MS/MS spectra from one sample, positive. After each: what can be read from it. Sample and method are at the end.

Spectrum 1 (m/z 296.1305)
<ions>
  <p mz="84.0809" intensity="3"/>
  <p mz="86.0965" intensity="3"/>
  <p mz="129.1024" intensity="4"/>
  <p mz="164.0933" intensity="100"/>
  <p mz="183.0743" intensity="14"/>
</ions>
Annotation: No confident match or formula. It comes off at 74 s.

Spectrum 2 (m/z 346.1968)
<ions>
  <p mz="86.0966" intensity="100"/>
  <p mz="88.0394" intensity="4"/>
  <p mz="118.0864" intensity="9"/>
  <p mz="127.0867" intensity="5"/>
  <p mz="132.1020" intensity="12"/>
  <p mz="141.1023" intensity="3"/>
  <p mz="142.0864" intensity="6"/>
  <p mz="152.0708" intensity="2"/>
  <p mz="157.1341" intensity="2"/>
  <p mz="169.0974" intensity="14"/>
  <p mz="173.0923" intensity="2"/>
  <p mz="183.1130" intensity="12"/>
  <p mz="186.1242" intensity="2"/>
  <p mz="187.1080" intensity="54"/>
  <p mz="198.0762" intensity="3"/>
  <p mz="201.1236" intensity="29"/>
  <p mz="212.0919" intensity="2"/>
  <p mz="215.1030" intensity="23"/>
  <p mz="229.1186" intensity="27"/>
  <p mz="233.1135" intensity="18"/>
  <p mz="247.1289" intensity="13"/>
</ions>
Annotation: Ion C15H28N3O6+, likely [M+H]+ of C15H27N3O6; structure open. It comes off at 117 s.
Candidates for C15H27N3O6 [M+H]+, with the chance of each: 0.06 Val-Asp-Ile, CCC(C)C(NC(=O)C(CC(=O)O)NC(=O)C(N)C(C)C)C(=O)O | 0.04 Asp-Val-Ile, CCC(C)C(NC(=O)C(NC(=O)C(N)CC(=O)O)C(C)C)C(=O)O | 0.04 Leu-Asp-Val, CC(C)CC(N)C(=O)NC(CC(=O)O)C(=O)NC(C(=O)O)C(C)C | 0.03 Val-Asp-Leu, CC(C)CC(NC(=O)C(CC(=O)O)NC(=O)C(N)C(C)C)C(=O)O | 0.03 Asp-Val-Leu, CC(C)CC(NC(=O)C(NC(=O)C(N)CC(=O)O)C(C)C)C(=O)O | 0.80 not listed
Fragment ions: m/z 86.0966 C5H12N+ | m/z 88.0394 C3H6NO2+ | m/z 118.0864 C5H12NO2+ | m/z 127.0867 C6H11N2O+ | m/z 132.1020 C6H14NO2+ | m/z 142.0864 C7H12NO2+ | m/z 169.0974 C8H13N2O2+ | m/z 183.1130 C9H15N2O2+ | m/z 187.1080 C8H15N2O3+ | m/z 201.1236 C9H17N2O3+ | m/z 215.1030 C9H15N2O4+ | m/z 229.1186 C10H17N2O4+ | m/z 233.1135 C9H17N2O5+ | m/z 247.1289 C10H19N2O5+ loss of C5H9NO

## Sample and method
Organism or sample type: Bacillus subtilis
MS platform: Q Exactive
Study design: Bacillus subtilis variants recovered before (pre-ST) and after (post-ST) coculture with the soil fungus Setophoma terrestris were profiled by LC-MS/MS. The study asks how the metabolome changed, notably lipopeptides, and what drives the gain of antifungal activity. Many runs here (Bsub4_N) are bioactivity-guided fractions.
Project: Bacillus-Fungus interaction IV
Keywords: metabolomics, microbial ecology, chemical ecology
